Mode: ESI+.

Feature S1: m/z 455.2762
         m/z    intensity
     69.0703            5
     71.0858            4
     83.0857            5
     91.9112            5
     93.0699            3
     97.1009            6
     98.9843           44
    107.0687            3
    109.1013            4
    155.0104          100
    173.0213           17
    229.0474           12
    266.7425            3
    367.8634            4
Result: Ion C21H44O8P+, likely [M+H]+ of C21H43O8P; structure open. Estimated probability 0.96. Retention time: 6.2 min.
Peak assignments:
  69.0703 C5H9+
  83.0857 C6H11+
  97.1009 C7H13+
  98.9843 H4O4P+
  155.0104 C3H8O5P+
  173.0213 C3H10O6P+
  229.0474 C6H14O7P+

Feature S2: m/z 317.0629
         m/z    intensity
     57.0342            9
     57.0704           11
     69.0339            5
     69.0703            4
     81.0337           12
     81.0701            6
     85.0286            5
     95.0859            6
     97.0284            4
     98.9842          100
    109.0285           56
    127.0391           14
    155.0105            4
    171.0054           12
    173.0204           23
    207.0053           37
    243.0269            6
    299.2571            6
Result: Ion formula C9H18O10P+; adduct and structure open. Estimated probability 1.00. Retention time: 6.2 min.
Peak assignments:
  57.0342 C3H5O+
  57.0704 C4H9+
  69.0339 C4H5O+
  69.0703 C5H9+
  81.0337 C5H5O+
  81.0701 C6H9+
  85.0286 C4H5O2+
  95.0859 C7H11+
  97.0284 C5H5O2+
  98.9842 H4O4P+
  109.0285 C6H5O2+
  127.0391 C6H7O3+
  155.0105 C3H8O5P+
  171.0054 C3H8O6P+
  173.0204 C3H10O6P+
  207.0053 C6H8O6P+
  243.0269 C6H12O8P+

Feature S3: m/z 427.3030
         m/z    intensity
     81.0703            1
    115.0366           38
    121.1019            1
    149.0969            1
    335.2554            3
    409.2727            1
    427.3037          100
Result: Ion C22H44NaO6+, likely [M+Na]+ of C22H44O6; structure open. Estimated probability 0.98. Retention time: 6.3 min.
Peak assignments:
  115.0366 C3H8NaO3+
  335.2554 C19H36NaO3+
  427.3037 C22H44NaO6+ (precursor)

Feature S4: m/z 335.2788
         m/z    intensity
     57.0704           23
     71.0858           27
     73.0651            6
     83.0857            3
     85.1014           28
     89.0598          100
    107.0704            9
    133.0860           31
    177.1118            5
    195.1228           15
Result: Ion formula C18H39O5+; adduct and structure open. Likely class: Organooxygen compounds. Estimated probability 1.00. Retention time: 6.3 min.
Peak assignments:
  57.0704 C4H9+
  71.0858 C5H11+
  73.0651 C4H9O+
  85.1014 C6H13+
  107.0704 C4H11O3+
  195.1228 C8H19O5+

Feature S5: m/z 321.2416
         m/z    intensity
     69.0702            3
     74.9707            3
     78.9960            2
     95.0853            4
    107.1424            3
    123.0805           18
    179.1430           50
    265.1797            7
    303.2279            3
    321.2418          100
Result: Ion formula C20H33O3+; adduct and structure open. Estimated probability 1.00. Retention time: 6.4 min.
Peak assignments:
  69.0702 C5H9+
  95.0853 C7H11+
  123.0805 C8H11O+
  179.1430 C12H19O+
  265.1797 C16H25O3+
  321.2418 C20H33O3+ (precursor)

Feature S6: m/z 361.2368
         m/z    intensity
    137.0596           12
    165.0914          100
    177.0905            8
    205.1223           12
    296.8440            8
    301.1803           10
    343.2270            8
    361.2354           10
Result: Ion formula C22H33O4+; adduct and structure open. Estimated probability 1.00. Retention time: 6.4 min.
Peak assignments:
  137.0596 C8H9O2+
  165.0914 C10H13O2+
  177.0905 C11H13O2+
  205.1223 C13H17O2+
  301.1803 C19H25O3+
  343.2270 C22H31O3+
  361.2354 C22H33O4+ (precursor)

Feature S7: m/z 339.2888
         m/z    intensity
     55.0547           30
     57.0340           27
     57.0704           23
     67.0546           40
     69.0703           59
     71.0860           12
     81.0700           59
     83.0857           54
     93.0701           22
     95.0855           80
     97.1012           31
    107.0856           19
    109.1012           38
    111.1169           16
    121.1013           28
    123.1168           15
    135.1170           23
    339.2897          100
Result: Ion C21H39O3+, likely [M+H-H2O]+ of C21H40O4; structure open. Likely class: Glycerolipids. Estimated probability 0.98. Retention time: 6.5 min.
Peak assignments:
  55.0547 C4H7+
  57.0340 C3H5O+
  57.0704 C4H9+
  67.0546 C5H7+
  69.0703 C5H9+
  71.0860 C5H11+
  81.0700 C6H9+
  83.0857 C6H11+
  93.0701 C7H9+
  95.0855 C7H11+
  97.1012 C7H13+
  107.0856 C8H11+
  109.1012 C8H13+
  111.1169 C8H15+
  121.1013 C9H13+
  123.1168 C9H15+
  135.1170 C10H15+
  339.2897 C21H39O3+ (precursor)

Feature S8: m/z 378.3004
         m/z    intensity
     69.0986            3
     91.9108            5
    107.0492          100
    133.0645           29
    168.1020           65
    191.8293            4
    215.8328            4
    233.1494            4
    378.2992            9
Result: Ion formula C23H40NO3+; adduct and structure open. Likely class: Benzene and substituted derivatives. Estimated probability 1.00. Retention time: 6.6 min.
Peak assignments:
  107.0492 C7H7O+
  133.0645 C9H9O+
  168.1020 C9H14NO2+
  378.2992 C23H40NO3+ (precursor)

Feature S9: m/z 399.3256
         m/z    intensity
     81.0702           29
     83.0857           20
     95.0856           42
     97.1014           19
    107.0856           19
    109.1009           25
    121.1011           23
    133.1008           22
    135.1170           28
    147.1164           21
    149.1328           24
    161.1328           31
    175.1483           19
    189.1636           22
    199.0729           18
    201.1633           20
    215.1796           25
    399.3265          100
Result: Ion formula C27H43O2+; adduct and structure open. Estimated probability 1.00. Retention time: 6.7 min.
Peak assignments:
  81.0702 C6H9+
  83.0857 C6H11+
  95.0856 C7H11+
  97.1014 C7H13+
  107.0856 C8H11+
  109.1009 C8H13+
  121.1011 C9H13+
  133.1008 C10H13+
  135.1170 C10H15+
  147.1164 C11H15+
  149.1328 C11H17+
  161.1328 C12H17+
  175.1483 C13H19+
  189.1636 C14H21+
  201.1633 C15H21+
  215.1796 C16H23+
  399.3265 C27H43O2+ (precursor)

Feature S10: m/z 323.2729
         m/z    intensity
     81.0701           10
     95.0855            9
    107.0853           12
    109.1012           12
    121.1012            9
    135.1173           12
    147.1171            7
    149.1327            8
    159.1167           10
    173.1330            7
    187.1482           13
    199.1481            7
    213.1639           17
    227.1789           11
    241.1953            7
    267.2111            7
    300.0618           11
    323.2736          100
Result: Ion formula C24H35+; adduct and structure open. Estimated probability 0.94. Retention time: 6.7 min.
Peak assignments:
  81.0701 C6H9+
  95.0855 C7H11+
  107.0853 C8H11+
  109.1012 C8H13+
  121.1012 C9H13+
  135.1173 C10H15+
  147.1171 C11H15+
  149.1327 C11H17+
  159.1167 C12H15+
  173.1330 C13H17+
  187.1482 C14H19+
  199.1481 C15H19+
  213.1639 C16H21+
  227.1789 C17H23+
  241.1953 C18H25+
  267.2111 C20H27+
  323.2736 C24H35+ (precursor)

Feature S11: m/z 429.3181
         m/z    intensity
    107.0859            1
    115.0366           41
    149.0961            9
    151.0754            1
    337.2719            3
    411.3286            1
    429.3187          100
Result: Ion C22H46NaO6+, likely [M+Na]+ of C22H46O6; structure open. Estimated probability 0.96. Retention time: 6.8 min.
Peak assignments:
  115.0366 C3H8NaO3+
  149.0961 C10H13O+
  337.2719 C19H38NaO3+
  429.3187 C22H46NaO6+ (precursor)

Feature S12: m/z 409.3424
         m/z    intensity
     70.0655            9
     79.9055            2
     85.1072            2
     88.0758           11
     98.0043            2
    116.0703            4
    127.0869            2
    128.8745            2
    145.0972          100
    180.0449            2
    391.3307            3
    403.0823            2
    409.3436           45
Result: Ion formula C24H45N2O3+; adduct and structure open. Estimated probability 0.99. Retention time: 6.9 min.
Peak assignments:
  70.0655 C4H8N+
  88.0758 C4H10NO+
  145.0972 C6H13N2O2+
  409.3436 C24H45N2O3+ (precursor)

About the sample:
Source: Rattus norvegicus
Acquired on: Q Exactive
Preparation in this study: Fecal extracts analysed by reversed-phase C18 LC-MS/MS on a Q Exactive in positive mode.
Run details: setting: normal light-dark cycle; treatment: prebiotic diet; material: feces
Project: ONR Primary - Rat - fecal
